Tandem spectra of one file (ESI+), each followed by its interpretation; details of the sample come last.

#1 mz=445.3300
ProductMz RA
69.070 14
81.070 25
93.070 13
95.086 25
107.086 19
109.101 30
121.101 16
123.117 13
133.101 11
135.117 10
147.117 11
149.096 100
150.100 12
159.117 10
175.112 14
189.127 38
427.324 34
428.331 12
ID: The ion is C28H45O4+. Confidence 0.99. Retention time: 287 s.
Assigned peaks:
69.070: C5H9+
81.070: C6H9+
93.070: C7H9+
95.086: C7H11+
107.086: C8H11+
109.101: C8H13+
121.101: C9H13+
123.117: C9H15+
133.101: C10H13+
135.117: C10H15+
147.117: C11H15+
149.096: C10H13O+
159.117: C12H15+
175.112: C12H15O+
189.127: C13H17O+
428.331: C28H44O3+•

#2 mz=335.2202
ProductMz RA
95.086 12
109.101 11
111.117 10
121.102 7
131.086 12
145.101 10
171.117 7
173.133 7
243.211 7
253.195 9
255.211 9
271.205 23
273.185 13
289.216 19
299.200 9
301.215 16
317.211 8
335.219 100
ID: C20H30O4, [M+H]+: C=CC1(C)CC(O)C2(CCC3C(C)(C(=O)O)CCCC3(C)C2=O)C1 or an isomer (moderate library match). (Organic oxygen compounds / Organooxygen compounds). Retention time: 293 s.
Assigned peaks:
109.101: C8H13+
121.102: C9H13+
131.086: C10H11+
145.101: C11H13+ loss of C9H18O4
171.117: C13H15+ loss of C7H16O4
173.133: C13H17+ loss of C7H14O4
243.211: C18H27+ loss of C2H4O4
253.195: C19H25+ loss of CH6O4
255.211: C19H27+ loss of CH4O4
271.205: C19H27O+ loss of CH2O2 + H2O
289.216: C19H29O2+ loss of CH2O2
299.200: C20H27O2+ loss of 2 H2O
317.211: C20H29O3+ loss of H2O
335.219: C20H31O4+ precursor

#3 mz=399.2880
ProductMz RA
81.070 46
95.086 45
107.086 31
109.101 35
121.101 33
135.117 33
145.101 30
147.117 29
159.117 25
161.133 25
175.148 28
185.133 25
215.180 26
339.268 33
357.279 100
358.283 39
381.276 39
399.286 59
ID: Level 3: related to the [M+H-H2O]+ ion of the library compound, CCOC(=O)CCC(C)C1CCC2C3CCC4CC(O)CCC4(C)C3CC(O)C12C, with -H4 (-4.0313 Da). Ion formula C26H39O3+. Treat the relationship as a lead only. Retention time: 295 s.
Assigned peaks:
81.070: C6H9+
95.086: C7H11+
107.086: C8H11+
109.101: C8H13+
121.101: C9H13+
135.117: C10H15+
145.101: C11H13+
147.117: C11H15+
159.117: C12H15+
161.133: C12H17+
175.148: C13H19+
185.133: C14H17+
215.180: C16H23+ loss of C10H16O3
339.268: C24H35O+ loss of C2H4O2
357.279: C24H37O2+ loss of C2H2O
399.286: C26H39O3+ precursor

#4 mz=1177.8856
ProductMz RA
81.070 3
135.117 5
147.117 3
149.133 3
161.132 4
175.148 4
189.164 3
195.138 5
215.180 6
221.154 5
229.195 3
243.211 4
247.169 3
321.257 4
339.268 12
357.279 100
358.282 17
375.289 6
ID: Unknown. Retention time: 297 s.

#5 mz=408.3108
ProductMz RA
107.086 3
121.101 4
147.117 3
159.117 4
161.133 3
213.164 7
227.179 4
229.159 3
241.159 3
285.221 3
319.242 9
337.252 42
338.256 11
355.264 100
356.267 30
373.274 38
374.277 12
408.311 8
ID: The ion is C24H42NO4+. Likely class: Steroids and steroid derivatives. Confidence 1.00. Retention time: 299 s.
Assigned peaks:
121.101: C9H13+
213.164: C16H21+ loss of C8H21NO4
319.242: C24H31+ loss of H11NO4
337.252: C24H33O+ loss of H9NO3
355.264: C24H35O2+ loss of 2 H2O + NH3
373.274: C24H37O3+ loss of H2O + NH3
408.311: C24H42NO4+ precursor

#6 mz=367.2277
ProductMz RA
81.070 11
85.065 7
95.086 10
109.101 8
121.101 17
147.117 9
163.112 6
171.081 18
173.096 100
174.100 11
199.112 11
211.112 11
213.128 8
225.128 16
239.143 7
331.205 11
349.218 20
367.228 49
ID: The ion is C24H31O3+. Likely class: Steroids and steroid derivatives. Confidence 1.00. Retention time: 302 s.
Assigned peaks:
81.070: C6H9+
85.065: C5H9O+
95.086: C7H11+
109.101: C8H13+
121.101: C9H13+
147.117: C11H15+
163.112: C11H15O+
171.081: C12H11O+ loss of C12H20O2
173.096: C12H13O+ loss of C12H18O2
199.112: C14H15O+ loss of C10H16O2
211.112: C15H15O+ loss of C9H16O2
213.128: C15H17O+ loss of C9H14O2
225.128: C16H17O+ loss of C8H14O2
239.143: C17H19O+ loss of C7H12O2
331.205: C24H27O+ loss of 2 H2O
349.218: C24H29O2+ loss of H2O
367.228: C24H31O3+ precursor

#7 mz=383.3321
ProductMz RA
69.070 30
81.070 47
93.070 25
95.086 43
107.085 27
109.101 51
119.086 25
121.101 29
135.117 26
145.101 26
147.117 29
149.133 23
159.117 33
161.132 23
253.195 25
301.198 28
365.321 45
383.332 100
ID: The ion is C27H43O+. Possibly formed in the source. Confidence 1.00. Retention time: 303 s.
Assigned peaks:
69.070: C5H9+
81.070: C6H9+
93.070: C7H9+
95.086: C7H11+
107.085: C8H11+
109.101: C8H13+
119.086: C9H11+
121.101: C9H13+
135.117: C10H15+
145.101: C11H13+
147.117: C11H15+
149.133: C11H17+
159.117: C12H15+
161.132: C12H17+
253.195: C19H25+ loss of C8H18O
365.321: C27H41+ loss of H2O
383.332: C27H43O+ precursor

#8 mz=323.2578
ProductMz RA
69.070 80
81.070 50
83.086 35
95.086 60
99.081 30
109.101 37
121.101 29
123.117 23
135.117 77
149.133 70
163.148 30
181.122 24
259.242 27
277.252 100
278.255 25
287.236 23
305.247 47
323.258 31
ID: C20H35O3+; most likely C20H34O3 as [M+H]+. No structure assigned. Confidence 0.87. Retention time: 304 s.
Candidates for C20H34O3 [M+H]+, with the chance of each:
Imbricatolic Acid, C=C1CCC2C(C)(C(=O)O)CCCC2(C)C1CCC(C)CCO 0.13
something else 0.87
Assigned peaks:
69.070: C5H9+
81.070: C6H9+
83.086: C6H11+
95.086: C7H11+
99.081: C6H11O+
109.101: C8H13+
121.101: C9H13+
123.117: C9H15+
135.117: C10H15+ loss of C10H20O3
149.133: C11H17+ loss of C9H18O3
163.148: C12H19+ loss of C8H16O3
181.122: C11H17O2+ loss of C9H18O
259.242: C19H31+ loss of CH2O2 + H2O
277.252: C19H33O+ loss of CH2O2
287.236: C20H31O+ loss of 2 H2O
305.247: C20H33O2+ loss of H2O
323.258: C20H35O3+ precursor

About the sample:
Sample origin: Rattus norvegicus
Mass spectrometer: Q Exactive
Preparation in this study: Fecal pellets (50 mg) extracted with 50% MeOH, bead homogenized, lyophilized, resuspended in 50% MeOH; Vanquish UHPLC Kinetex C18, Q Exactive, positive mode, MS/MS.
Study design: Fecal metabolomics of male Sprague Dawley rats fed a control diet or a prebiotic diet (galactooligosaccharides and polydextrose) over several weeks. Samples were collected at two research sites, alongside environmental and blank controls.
Material: feces
Data set: ONR RatStudy
Tags: Sleep Deprivation
